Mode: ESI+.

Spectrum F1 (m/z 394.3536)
strong (>30%): 195.123 [C8H19O5+] 133.086 89.060 71.086 [C5H11+] 57.070 [C4H9+]
medium (5-30%): 377.327 [C21H45O5+] 196.126 177.112 151.097 [C6H15O4+] 107.070 [C4H11O3+] 90.063 85.101 [C6H13+]
weak (<5%): 378.330 134.089
Call: C21H48NO5+; most likely C21H44O5 as [M+NH4]+. No structure assigned. Likely class: Organooxygen compounds. Estimated probability 0.99. Retention 5.5 min.
Chance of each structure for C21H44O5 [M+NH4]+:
  0.30 2-[2-[2-(2-tridecoxyethoxy)ethoxy]ethoxy]ethanol, CCCCCCCCCCCCCOCCOCCOCCOCCO
  0.05 2-[2-[2-[2-(11-methyldodecoxy)ethoxy]ethoxy]ethoxy]ethanol, CC(C)CCCCCCCCCCOCCOCCOCCOCCO
  0.65 something else

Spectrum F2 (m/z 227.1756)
strong (>30%): 227.176 [C12H23N2O2+ (precursor)] 100.112 [C6H14N+]
medium (5-30%): 210.168 209.165 [C12H21N2O+] 101.115 90.977
weak (<5%): 211.126 83.086 55.055
Call: Composition C12H23N2O2+; not identified further. Estimated probability 1.00. Retention 5.8 min.

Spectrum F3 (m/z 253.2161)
strong (>30%): 253.216 [C16H29O2+ (precursor)]
medium (5-30%): 183.138 [C11H19O2+] 123.117 [C9H15+] 109.101 [C8H13+] 105.033 99.044 [C5H7O2+] 97.102 [C7H13+] 95.086 [C7H11+] 85.029 [C4H5O2+] 83.086 [C6H11+] 81.070 [C6H9+] 71.086 [C5H11+] 69.070 [C5H9+] 57.070 [C4H9+]
Call: Composition C16H29O2+; not identified further. Estimated probability 1.00. Retention 5.4 min.

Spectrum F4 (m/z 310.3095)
strong (>30%): 270.279 [C17H36NO+]
medium (5-30%): 271.282 158.154 [C9H20NO+] 71.086 [C5H11+] 57.070 [C4H9+]
weak (<5%): 310.309 [C20H40NO+ (precursor)] 239.149 109.101 97.101 95.086 83.086 81.070 73.029 69.070
Call: Composition C20H40NO+; not identified further. Possibly formed in the source. Estimated probability 1.00. Retention 5.6 min.

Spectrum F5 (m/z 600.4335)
strong (>30%): 89.060 [C4H9O2+] 85.101 [C6H13+] 73.029 [C3H5O2+] 71.086 [C5H11+]
medium (5-30%): 590.126 355.227 337.181 189.075 [C8H13O5+] 133.086 [C6H13O3+] 120.986 117.091 [C6H13O2+] 83.086 [C6H11+] 57.070 [C4H9+]
Call: C29H62NO11+; most likely C29H58O11 as [M+NH4]+. No structure assigned. Estimated probability 0.93. Retention 5.3 min.
Chance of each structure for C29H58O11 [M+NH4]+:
  0.30 CCCCCCCCCCOCCOCCOCCOCCOCCOCCOCCOCCOCCC(=O)O
  0.07 CCCCCCCCCCOCCOCCOCCOCCOCCOCCOCCOCCOCC(=O)OC
  0.63 something else

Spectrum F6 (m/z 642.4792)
strong (>30%): 133.086 [C6H13O3+] 89.060 [C4H9O2+] 73.029 [C3H5O2+]
medium (5-30%): 205.107 [C9H17O5+] 177.112 [C8H17O4+] 117.091 [C6H13O2+] 87.044 [C4H7O2+] 85.101 [C6H13+] 71.086 [C5H11+] 57.070 [C4H9+]
weak (<5%): 642.479 [C32H68NO11+ (precursor)] 447.346 415.253 [C18H39O10+] 73.065 [C4H9O+]
Call: C32H68NO11+; most likely C32H64O11 as [M+NH4]+. No structure assigned. Estimated probability 0.99. Retention 5.6 min.
Chance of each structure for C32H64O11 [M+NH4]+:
  0.15 CCCCCCCCCCCCCOCCOCCOCCOCCOCCOCCOCCOCCOCCOC=O (in silico)
  0.05 CCCCCCCCCCCCCOCCOCCOCCOCCOCCOCCOCCOCCOCCC(=O)O
  0.80 something else

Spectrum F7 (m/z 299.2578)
strong (>30%): 299.257 [C18H35O3+ (precursor)] 173.133 133.101 [C10H13+] 123.117 [C9H15+] 111.117 [C8H15+] 109.101 [C8H13+] 97.101 [C7H13+] 95.086 [C7H11+] 83.086 [C6H11+] 81.070 [C6H9+] 71.086 [C5H11+] 69.070 [C5H9+] 57.070 [C4H9+] 55.055 [C4H7+]
Call: Composition C18H35O3+; not identified further. Estimated probability 1.00. Retention 5.4 min.

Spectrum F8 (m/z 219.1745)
strong (>30%): 219.175 [C15H23O+ (precursor)]
medium (5-30%): 163.112 [C11H15O+] 57.070 [C4H9+]
weak (<5%): 204.148 203.143 [C14H19O+] 164.116 161.133 [C12H17+] 135.117 135.080 [C9H11O+] 119.086 [C9H11+] 90.977 58.074
Call: C15H23O+; most likely C15H22O as [M+H]+. No structure assigned. Estimated probability 0.94. Retention 5.2 min.
Chance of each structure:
  0.35 3,5-Di-tert-butylbenzaldehyde, CC(C)(C)c1cc(C=O)cc(C(C)(C)C)c1 as [M+H]+
  0.08 3,5-Di-tert-butyl-4-hydroxybenzyl alcohol, CC(C)(C)c1cc(CO)cc(C(C)(C)C)c1O as [M+H-H2O]+
  0.57 something else

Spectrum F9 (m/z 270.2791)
strong (>30%): 270.279 [C17H36NO+ (precursor)] 158.154 [C9H20NO+]
medium (5-30%): 71.086 [C5H11+] 57.070 [C4H9+]
weak (<5%): 254.248 [C16H32NO+] 227.176 159.158 124.087 100.112 88.076 72.089 58.074
Call: C17H36NO+; most likely C17H35NO as [M+H]+. No structure assigned. Estimated probability 0.96. Retention 5.6 min.
Chance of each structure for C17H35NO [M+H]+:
  0.28 N,N-bis(2-ethylhexyl)formamide, CCCCC(CC)CN(C=O)CC(CC)CCCC
  0.06 N,N-dioctylformamide, CCCCCCCCN(C=O)CCCCCCCC
  0.04 N-octylnonanamide, CCCCCCCCNC(=O)CCCCCCCC
  0.62 something else

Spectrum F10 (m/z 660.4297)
strong (>30%): 309.151 249.149 [C15H21O3+] 193.086 [C11H13O3+]
medium (5-30%): 310.155 250.152 194.090 136.062 133.065 [C9H9O+] 117.091 [C6H13O2+] 87.044 [C4H7O2+] 59.050 [C3H7O+] 57.071 [C4H9+]
weak (<5%): 231.138 175.075
Call: [M+NH4]+ of C38H58O6S: Antioxidant 1035, CC(C)(C)c1cc(CCC(=O)OCCSCCOC(=O)CCc2cc(C(C)(C)C)c(O)c(C(C)(C)C)c2)cc(C(C)(C)C)c1O, or an isomer much like it. Likely class: Benzene and substituted derivatives. Estimated probability 0.92. Retention 5.8 min.
Chance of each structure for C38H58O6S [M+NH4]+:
  0.38 Antioxidant 1035, CC(C)(C)c1cc(CCC(=O)OCCSCCOC(=O)CCc2cc(C(C)(C)C)c(O)c(C(C)(C)C)c2)cc(C(C)(C)C)c1O
  0.07 CC(OC(=O)CCc1cc(C(C)(C)C)c(O)c(C(C)(C)C)c1)SC(C)OC(=O)CCc1cc(C(C)(C)C)c(O)c(C(C)(C)C)c1
  0.55 something else

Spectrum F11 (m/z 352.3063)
strong (>30%): 335.279 [C18H39O5+] 230.140 195.123 [C8H19O5+] 133.086 89.060 85.101 [C6H13+] 71.086 [C5H11+] 57.070 [C4H9+]
medium (5-30%): 336.282 177.113 148.087 124.087 107.070 [C4H11O3+] 83.086 [C6H11+]
Call: C18H42NO5+; most likely C18H38O5 as [M+NH4]+. No structure assigned. Likely class: Organooxygen compounds. Estimated probability 0.94. Retention 5.1 min.
Chance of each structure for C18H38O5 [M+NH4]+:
  0.37 2-[2-[2-(2-decoxyethoxy)ethoxy]ethoxy]ethanol, CCCCCCCCCCOCCOCCOCCOCCO
  0.05 2-[2-[2-[2-(8-methylnonoxy)ethoxy]ethoxy]ethoxy]ethanol, CC(C)CCCCCCCOCCOCCOCCOCCO
  0.58 something else

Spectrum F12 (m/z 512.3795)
strong (>30%): 133.086 [C6H13O3+] 89.060 [C4H9O2+] 85.101 [C6H13+] 73.029 [C3H5O2+] 71.086 [C5H11+] 57.070 [C4H9+]
medium (5-30%): 512.380 [C25H54NO9+ (precursor)] 467.360 [C24H51O8+] 447.350 327.201 [C14H31O8+] 283.264 256.264 [C16H34NO+] 177.112 [C8H17O4+] 83.086 [C6H11+]
Call: C25H54NO9+; most likely C25H50O9 as [M+NH4]+. No structure assigned. Likely class: Carboxylic acids and derivatives. Estimated probability 0.91. Retention 5.3 min.
Chance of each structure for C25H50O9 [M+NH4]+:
  0.16 CCCCCCCCCCOCCOCCOCCOCCOCCOCCOCCOC=O (in silico)
  0.84 something else

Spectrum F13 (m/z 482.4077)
strong (>30%): 283.175 [C12H27O7+] 133.086 89.060 57.070 [C4H9+]
medium (5-30%): 465.380 [C25H53O7+] 447.348 301.059 225.061 225.043 223.064 177.112 85.101 [C6H13+] 73.029 [C3H5O2+] 71.086 [C5H11+]
Call: C25H56NO7+; most likely C25H52O7 as [M+NH4]+. No structure assigned. Likely class: Organooxygen compounds. Estimated probability 0.96. Retention 5.5 min.
Chance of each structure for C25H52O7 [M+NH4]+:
  0.30 CCCCCCCCCCCCCOCCOCCOCCOCCOCCOCCO
  0.11 CC(C)CCCCCCCCCCOCCOCCOCCOCCOCCOCCO
  0.59 something else

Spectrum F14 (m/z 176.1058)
strong (>30%): 176.106 [C9H15NNaO+ (precursor)] 135.079 134.071 82.053
medium (5-30%): 161.083 153.090 136.085 122.071 120.056 108.068 95.061 94.053 93.045 68.050 [C4H6N+]
Call: Composition C9H15NNaO+; not identified further. This ion alone may not settle the call. Estimated probability 0.94. Retention 5.9 min.

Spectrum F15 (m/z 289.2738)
strong (>30%): 249.157 166.098 124.087 107.070 [C4H11O3+] 89.060 85.101 [C6H13+] 71.086 [C5H11+] 57.070 [C4H9+]
medium (5-30%): 90.977
weak (<5%): 231.124 171.015 99.117 72.089 58.074
Call: C17H37O3+; most likely C17H36O3 as [M+H]+. No structure assigned. Likely class: Organooxygen compounds. Estimated probability 0.95. Retention 5.5 min.
Chance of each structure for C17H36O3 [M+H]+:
  0.27 2-(2-tridecoxyethoxy)ethanol, CCCCCCCCCCCCCOCCOCCO
  0.73 something else

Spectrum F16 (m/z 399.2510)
strong (>30%): 299.161 [C12H28O6P+ from *OP(=O)(OCCOCCCC)OCCOCCCC] 199.073 [C6H16O5P+] 101.096 [C6H13O+ from *CCOCCCC] 83.086 [C6H11+] 57.070 [C4H9+ from *CCCC] 55.055 [C4H7+]
medium (5-30%): 296.294 147.065 [C6H11O4+] 143.010 [C2H8O5P+] 129.055 [C6H9O3+] 98.984 [H4O4P+] 73.029 [C3H5O2+] 71.086 [C5H11+] 59.061
Call: C18H39O7P, seen as [M+H]+; assigned to Tri(butoxyethyl)phosphate, CCCCOCCOP(=O)(OCCOCCCC)OCCOCCCC. Likely class: Organic phosphoric acids and derivatives. Estimated probability 0.95. Retention 5.2 min.
Chance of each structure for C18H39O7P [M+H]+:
  0.95 Tri(butoxyethyl)phosphate, CCCCOCCOP(=O)(OCCOCCCC)OCCOCCCC
  0.05 something else

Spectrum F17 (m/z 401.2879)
strong (>30%): 401.288 [C20H42NaO6+ (precursor)]
medium (5-30%): 283.263 [C18H35O2+]
weak (<5%): 297.298 284.268 237.922 101.091 101.071 59.061
Call: C20H42NaO6+; most likely C20H42O6 as [M+Na]+. No structure assigned. Likely class: Organooxygen compounds. This ion alone may not settle the call. Estimated probability 0.92. Retention 5.1 min.

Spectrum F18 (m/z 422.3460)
strong (>30%): 377.326 [C21H45O5+] 195.123 [C8H19O5+] 133.086 89.060 85.101 [C6H13+] 73.029 [C3H5O2+] 71.086 [C5H11+] 57.070 [C4H9+]
medium (5-30%): 239.149 [C10H23O6+] 196.126 177.113 149.023 127.112 [C8H15O+] 101.071
Call: C22H48NO6+; most likely C22H44O6 as [M+NH4]+. No structure assigned. Likely class: Carboxylic acids and derivatives. Estimated probability 0.92. Retention 5.6 min.
Chance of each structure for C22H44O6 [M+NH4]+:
  0.20 CCCCCCCCCCCCCOCCOCCOCCOCCOC=O (in silico)
  0.80 something else

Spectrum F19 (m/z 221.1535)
strong (>30%): 221.154 [C14H21O2+ (precursor)] 81.070 [C6H9+] 57.070 [C4H9+]
medium (5-30%): 203.143 [C14H19O+] 198.977 161.096 [C11H13O+] 158.973 151.075 [C9H11O2+] 149.023 140.961 139.963 111.968 105.034 [C7H5O+] 90.977
Call: C14H21O2+; most likely C14H20O2 as [M+H]+. No structure assigned. Estimated probability 0.94. Retention 5.2 min.

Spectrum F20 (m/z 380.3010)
strong (>30%): 335.279 [C18H39O5+] 195.123 [C8H19O5+] 133.086 [C6H13O3+] 89.060 [C4H9O2+] 87.044 [C4H7O2+] 85.101 [C6H13+] 73.029 [C3H5O2+] 71.086 [C5H11+] 57.070 [C4H9+]
medium (5-30%): 336.283 177.112 [C8H17O4+] 99.117 [C7H15+] 83.086 [C6H11+] 59.050 [C3H7O+]
Call: C19H42NO6+; most likely C19H38O6 as [M+NH4]+. No structure assigned. Likely class: Carboxylic acids and derivatives. Estimated probability 0.97. Retention 5.3 min.
Chance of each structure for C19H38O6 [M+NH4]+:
  0.18 CCCCCCCCCCOCCOCCOCCOCCOC=O (in silico)
  0.82 something else

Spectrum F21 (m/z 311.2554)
strong (>30%): 311.256 [C17H36NaO3+ (precursor)]
weak (<5%): 239.149 148.087 109.101 [C8H13+] 107.967 107.061 97.101 [C7H13+] 95.086 [C7H11+] 89.060 83.086 [C6H11+] 73.029 [C3H5O2+] 71.086 [C5H11+] 69.070 [C5H9+] 57.070 [C4H9+]
Call: C17H36NaO3+; most likely C17H36O3 as [M+Na]+. No structure assigned. Likely class: Organooxygen compounds. This ion alone may not settle the call. Estimated probability 0.93. Retention 5.5 min.

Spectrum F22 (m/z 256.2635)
strong (>30%): 256.263 [C16H34NO+ (precursor)]
medium (5-30%): 102.091 [C5H12NO+] 88.076 [C4H10NO+] 57.070 [C4H9+]
weak (<5%): 116.107 [C6H14NO+] 100.076 [C5H10NO+] 95.085 [C7H11+] 85.101 [C6H13+] 83.086 [C6H11+] 81.070 [C6H9+] 74.060 [C3H8NO+] 71.086 [C5H11+] 69.070 [C5H9+] 55.055 [C4H7+]
Call: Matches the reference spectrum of Palmitamide. Formula C16H33NO, ion [M+H]+, structure CCCCCCCCCCCCCCCC(N)=O. In shorthand, FA 16:0 amide. Chain, branch and double-bond positions are not determined. Compound class: Lipids and lipid-like molecules > Fatty Acyls. Retention 5.6 min.

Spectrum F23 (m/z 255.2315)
strong (>30%): 219.211 [C16H27+] 149.133 135.117 [C10H15+] 121.101 [C9H13+] 97.101 [C7H13+] 95.086 [C7H11+] 85.101 [C6H13+] 83.086 [C6H11+] 81.070 [C6H9+] 71.086 [C5H11+] 69.070 [C5H9+] 57.070 [C4H9+]
medium (5-30%): 123.117 [C9H15+] 109.101 [C8H13+]
Call: Composition C16H31O2+; not identified further. Likely class: Fatty Acyls. Estimated probability 1.00. Retention 5.1 min.

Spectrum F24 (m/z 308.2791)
strong (>30%): 151.097 [C6H15O4+] 89.060 85.101 [C6H13+] 71.086 [C5H11+] 57.070 [C4H9+]
medium (5-30%): 292.255 291.253 [C16H35O4+] 193.122 152.100 133.086 98.984 83.086 [C6H11+] 59.050 [C3H7O+]
weak (<5%): 90.063
Call: C16H38NO4+; most likely C16H34O4 as [M+NH4]+. No structure assigned. Estimated probability 0.97. Retention 5.1 min.
Chance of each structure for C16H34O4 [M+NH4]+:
  0.49 2-[2-(2-decoxyethoxy)ethoxy]ethanol, CCCCCCCCCCOCCOCCOCCO
  0.14 2-[2-[2-(8-methylnonoxy)ethoxy]ethoxy]ethanol, CC(C)CCCCCCCOCCOCCOCCO
  0.06 2-[2-[2-(3-methylnonoxy)ethoxy]ethoxy]ethanol, CCCCCCC(C)CCOCCOCCOCCO
  0.04 2-[2-[2-(7-methylnonoxy)ethoxy]ethoxy]ethanol, CCC(C)CCCCCCOCCOCCOCCO
  0.27 something else

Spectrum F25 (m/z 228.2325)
strong (>30%): 228.232 [C14H30NO+ (precursor)] 100.112 [C6H14N+]
medium (5-30%): 209.165 163.965 101.116 88.076 [C4H10NO+] 57.070 [C4H9+]
weak (<5%): 211.127 210.169 119.975 102.091 [C5H12NO+] 95.086 [C7H11+] 90.977 71.086 [C5H11+]
Call: C14H30NO+; most likely C14H29NO as [M+H]+. No structure assigned. Estimated probability 0.97. Retention 5.4 min.

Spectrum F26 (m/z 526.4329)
strong (>30%): 133.086 89.060
medium (5-30%): 327.201 [C14H31O8+] 177.112 101.071 87.044 [C4H7O2+] 85.101 [C6H13+] 73.029 [C3H5O2+] 71.086 [C5H11+] 59.050 [C3H7O+] 57.070 [C4H9+]
weak (<5%): 447.347 134.090 64.978
Call: C27H60NO8+; most likely C27H56O8 as [M+NH4]+. No structure assigned. Likely class: Organooxygen compounds. Estimated probability 0.95. Retention 5.5 min.
Chance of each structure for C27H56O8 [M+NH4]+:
  0.19 CCCCCCCCCCCCCOCCOCCOCCOCCOCCOCCOCCO
  0.10 CCCCCCCCCCCC(C)OCCOCCOCCOCCOCCOCCOCCO (in silico)
  0.71 something else

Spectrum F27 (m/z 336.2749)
strong (>30%): 151.097 [C6H15O4+] 89.060 85.101 [C6H13+] 73.029 [C3H5O2+] 71.086 [C5H11+] 57.070 [C4H9+]
medium (5-30%): 319.250 [C17H35O5+] 291.253 [C16H35O4+] 179.091 [C7H15O5+] 161.081 [C7H13O4+] 133.086
weak (<5%): 292.255 99.117 86.105
Call: C17H38NO5+; most likely C17H34O5 as [M+NH4]+. No structure assigned. Estimated probability 0.99. Retention 5.3 min.
Chance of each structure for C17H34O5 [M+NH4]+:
  0.19 CCCCCCCCCCOCCOCCOCCOC=O (in silico)
  0.81 something else

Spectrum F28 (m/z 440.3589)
strong (>30%): 133.086 [C6H13O3+] 89.060 [C4H9O2+] 87.044 [C4H7O2+] 85.101 [C6H13+] 71.086 [C5H11+]
medium (5-30%): 424.336 423.331 [C22H47O7+] 283.175 [C12H27O7+] 229.217 [C14H29O2+] 177.112 [C8H17O4+] 83.086 [C6H11+] 59.050 [C3H7O+] 57.070 [C4H9+]
weak (<5%): 141.164
Call: C22H50NO7+; most likely C22H46O7 as [M+NH4]+. No structure assigned. Likely class: Organooxygen compounds. Estimated probability 0.99. Retention 5.0 min.
Chance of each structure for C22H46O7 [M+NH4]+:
  0.44 CCCCCCCCCCOCCOCCOCCOCCOCCOCCO
  0.07 CC(C)CCCCCCCOCCOCCOCCOCCOCCOCCO
  0.49 something else

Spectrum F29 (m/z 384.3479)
strong (>30%): 339.346 338.342 [C22H44NO+] 321.315 [C22H41O+] 97.101 [C7H13+] 83.086 [C6H11+] 69.070 [C5H9+]
medium (5-30%): 303.304 [C22H39+] 135.117 [C10H15+] 111.117 [C8H15+] 109.101 [C8H13+] 95.086 [C7H11+] 81.070 [C6H9+] 71.086 [C5H11+] 57.070 [C4H9+]
Call: C23H46NO3+; most likely C23H45NO3 as [M+H]+. No structure assigned. Estimated probability 0.98. Retention 5.7 min.

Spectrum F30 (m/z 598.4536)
strong (>30%): 133.086 [C6H13O3+] 89.060 [C4H9O2+] 73.029 [C3H5O2+] 71.086 [C5H11+] 57.070 [C4H9+]
medium (5-30%): 598.453 [C30H64NO10+ (precursor)] 371.227 [C16H35O9+] 205.107 [C9H17O5+] 177.112 [C8H17O4+] 117.091 [C6H13O2+] 87.044 [C4H7O2+] 85.101 [C6H13+]
weak (<5%): 447.346 59.050 [C3H7O+]
Call: C30H64NO10+; most likely C30H60O10 as [M+NH4]+. No structure assigned. Likely class: Carboxylic acids and derivatives. Estimated probability 0.99. Retention 5.5 min.
Chance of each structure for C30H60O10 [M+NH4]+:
  0.18 CCCCCCCCCCCCCOCCOCCOCCOCCOCCOCCOCCOCCOC=O (in silico)
  0.04 CCCCCCCCCCCCCOCCOCCOCCOCCOCCOCCOCCOCCC(=O)O
  0.78 something else

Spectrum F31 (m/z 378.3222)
strong (>30%): 151.097 [C6H15O4+] 73.029 [C3H5O2+]
medium (5-30%): 179.092 [C7H15O5+] 161.081 [C7H13O4+] 133.086 89.060 85.101 [C6H13+] 71.086 [C5H11+] 57.070 [C4H9+]
weak (<5%): 333.300 152.100 99.117 74.032
Call: C20H44NO5+; most likely C20H40O5 as [M+NH4]+. No structure assigned. Estimated probability 0.97. Retention 5.6 min.
Chance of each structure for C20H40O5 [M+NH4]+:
  0.17 CCCCCCCCCCCCCOCCOCCOCCOC=O (in silico)
  0.83 something else

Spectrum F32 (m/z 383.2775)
strong (>30%): 383.277 [C20H40NaO5+ (precursor)]
medium (5-30%): 87.044 [C4H7O2+]
weak (<5%): 338.341 321.316 282.280 128.107 109.101 [C8H13+] 97.101 95.086 88.048 83.086 81.070 59.061 59.050 [C3H7O+]
Call: C20H40NaO5+; most likely C20H40O5 as [M+Na]+. No structure assigned. This ion alone may not settle the call. Estimated probability 0.90. Retention 5.6 min.

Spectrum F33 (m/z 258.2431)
strong (>30%): 258.243 [C15H32NO2+ (precursor)] 240.233 [C15H30NO+] 230.248 [C14H32NO+]
medium (5-30%): 240.269 231.251 212.237 [C14H30N+] 95.085 [C7H11+] 72.045 [C3H6NO+] 71.086 [C5H11+] 62.061 [C2H8NO+] 57.070 [C4H9+]
weak (<5%): 204.139 131.043 91.016
Call: C15H32NO2+; most likely C15H31NO2 as [M+H]+. No structure assigned. Estimated probability 0.90. Retention 5.2 min.
Chance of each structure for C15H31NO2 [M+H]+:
  0.20 CCCCCCCCCCCCN(C=O)CCO (in silico)
  0.80 something else

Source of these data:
Instrument: Q Exactive
Run type: blank
Method: C18 RP UHPLC, positive LC-MS/MS, Q Exactive
Dataset: Kulomo-related molecule 94NPD1
MassIVE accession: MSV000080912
